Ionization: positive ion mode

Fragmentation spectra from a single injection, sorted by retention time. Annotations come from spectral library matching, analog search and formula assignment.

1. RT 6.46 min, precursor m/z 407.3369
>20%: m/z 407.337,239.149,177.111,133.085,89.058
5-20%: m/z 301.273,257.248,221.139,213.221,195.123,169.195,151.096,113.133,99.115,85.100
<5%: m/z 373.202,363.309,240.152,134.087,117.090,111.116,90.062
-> [M+H]+, C22H46O6, CCCCCCCCCCCCOCCOCCOCCOCCOCCO, Laureth-5 [level 2] Chain, branch and double-bond positions are not determined.

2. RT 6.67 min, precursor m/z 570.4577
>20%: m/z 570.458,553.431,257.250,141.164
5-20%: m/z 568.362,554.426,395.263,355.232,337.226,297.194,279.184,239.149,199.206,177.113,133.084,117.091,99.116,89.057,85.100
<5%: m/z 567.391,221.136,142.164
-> Ion formula C29H64NO9+; adduct and structure open. Class: Organooxygen compounds.

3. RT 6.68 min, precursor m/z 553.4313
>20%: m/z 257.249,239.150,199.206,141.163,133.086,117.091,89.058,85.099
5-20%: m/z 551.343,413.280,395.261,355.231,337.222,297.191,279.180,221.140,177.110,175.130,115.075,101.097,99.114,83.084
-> Ion C29H61O9+, likely [M+H]+ of C29H60O9; structure open. Class: Organooxygen compounds.
Ranked candidates for C29H60O9 [M+H]+: 17% CCCCCCCCCCOCC(C)OCC(C)OCC(C)OCCOCCOCCOCCOCCO (in silico); 83% none of these

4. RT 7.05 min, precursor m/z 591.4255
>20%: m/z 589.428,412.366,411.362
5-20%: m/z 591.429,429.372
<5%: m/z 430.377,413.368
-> Ion C35H59O7+, likely [M+H]+ of C35H58O7; structure open.
Ranked candidates for C35H58O7 [M+H]+: 47% CCC(CCC(C)C1CCC2C3C(=O)C=C4CC(OC5OC(CO)C(O)C(O)C5O)CCC4(C)C3CCC12C)C(C)C; 53% none of these

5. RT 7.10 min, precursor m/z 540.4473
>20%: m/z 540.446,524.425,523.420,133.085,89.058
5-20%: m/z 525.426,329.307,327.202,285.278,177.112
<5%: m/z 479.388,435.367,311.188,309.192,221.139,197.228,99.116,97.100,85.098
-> Ion C28H62NO8+, likely [M+NH4]+ of C28H58O8; structure open.
Ranked candidates for C28H58O8 [M+NH4]+: 52% CCCCCCCCCCCCCCOCCOCCOCCOCCOCCOCCOCCO; 48% none of these

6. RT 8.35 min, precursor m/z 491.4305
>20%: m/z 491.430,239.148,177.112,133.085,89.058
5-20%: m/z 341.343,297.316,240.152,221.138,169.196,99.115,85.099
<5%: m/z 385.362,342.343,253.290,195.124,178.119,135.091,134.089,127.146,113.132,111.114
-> Ion C28H59O6+, likely [M+H]+ of C28H58O6; structure open.
Ranked candidates for C28H58O6 [M+H]+: 46% 2-[2-[2-[2-(2-octadecoxyethoxy)ethoxy]ethoxy]ethoxy]ethanol, CCCCCCCCCCCCCCCCCCOCCOCCOCCOCCOCCO; 54% none of these

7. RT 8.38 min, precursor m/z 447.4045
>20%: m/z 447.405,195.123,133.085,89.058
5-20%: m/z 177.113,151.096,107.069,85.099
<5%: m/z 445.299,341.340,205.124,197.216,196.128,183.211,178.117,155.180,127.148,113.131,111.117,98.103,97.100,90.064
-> Ion C26H55O5+, likely [M+H]+ of C26H54O5; structure open.
Ranked candidates for C26H54O5 [M+H]+: 49% 2-[2-[2-(2-octadecoxyethoxy)ethoxy]ethoxy]ethanol, CCCCCCCCCCCCCCCCCCOCCOCCOCCOCCO; 51% none of these
